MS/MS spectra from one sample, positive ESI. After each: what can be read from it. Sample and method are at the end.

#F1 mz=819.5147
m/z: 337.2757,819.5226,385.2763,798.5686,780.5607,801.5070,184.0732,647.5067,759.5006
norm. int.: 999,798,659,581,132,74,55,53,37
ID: Tentative composition C46H76O10P+. It comes off at 4.6 min.
Peak assignments: 337.2757 C21H37O3+ | 385.2763 C25H37O3+ | 647.5067 C43H67O4+ | 801.5070 C46H74O9P+ loss of H2O | 819.5226 C46H76O10P+ (precursor)

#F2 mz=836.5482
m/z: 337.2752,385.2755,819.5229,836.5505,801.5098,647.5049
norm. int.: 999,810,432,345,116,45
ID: Likely formula C46H75O10P ([M+NH4]+, ion C46H79NO10P+). Likely class: Glycerophospholipids. Confidence 0.98. It comes off at 4.6 min.
Peak assignments: 337.2752 C21H37O3+ | 385.2755 C25H37O3+ | 801.5098 C46H74O9P+ loss of H2O + NH3 | 819.5229 C46H76O10P+ loss of NH3 | 836.5505 C46H79NO10P+ (precursor)

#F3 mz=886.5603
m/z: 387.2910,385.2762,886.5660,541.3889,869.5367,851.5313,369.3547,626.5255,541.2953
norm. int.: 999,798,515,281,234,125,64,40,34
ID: Likely formula C50H77O10P ([M+NH4]+, ion C50H81NO10P+). Likely class: Glycerophospholipids. Confidence 0.96. It comes off at 4.7 min.
Peak assignments: 385.2762 C25H37O3+ | 387.2910 C25H39O3+ | 869.5367 C50H78O10P+ loss of NH3 | 886.5660 C50H81NO10P+ (precursor)

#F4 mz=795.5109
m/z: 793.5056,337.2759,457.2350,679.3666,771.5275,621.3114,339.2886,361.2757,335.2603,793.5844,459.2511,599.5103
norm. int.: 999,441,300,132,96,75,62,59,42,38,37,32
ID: No confident match or formula. It comes off at 4.8 min.

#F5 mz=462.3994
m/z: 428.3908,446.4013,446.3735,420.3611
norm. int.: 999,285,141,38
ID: Unassigned. It comes off at 5.1 min.

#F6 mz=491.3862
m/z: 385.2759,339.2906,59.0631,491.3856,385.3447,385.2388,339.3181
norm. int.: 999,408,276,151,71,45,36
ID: Unknown. It comes off at 5.1 min.

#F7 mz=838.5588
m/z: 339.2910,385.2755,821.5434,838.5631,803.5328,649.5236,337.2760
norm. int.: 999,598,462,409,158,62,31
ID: Tentative composition C46H81NO10P+. It comes off at 5.1 min.
Peak assignments: 339.2910 C21H39O3+ | 385.2755 C25H37O3+ | 838.5631 C46H81NO10P+ (precursor)

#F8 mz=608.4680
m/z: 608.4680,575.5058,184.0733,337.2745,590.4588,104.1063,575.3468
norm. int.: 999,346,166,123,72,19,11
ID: Fragments are those of a lysophosphatidylcholine. Mass fits LPC 24:0, C32H66NO7P, as [M+H]+. It comes off at 5.2 min.
Peak assignments: 184.0733 C5H15NO4P+ | 590.4588 C32H65NO6P+ loss of H2O | 608.4680 C32H67NO7P+ (precursor)

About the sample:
Organism or sample type: Rattus norvegicus
Preparation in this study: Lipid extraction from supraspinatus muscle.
Health: rotator cuff tear
Material: supraspinatus muscle
Time: 10 days after surgery
Setting: right shoulder
Dataset: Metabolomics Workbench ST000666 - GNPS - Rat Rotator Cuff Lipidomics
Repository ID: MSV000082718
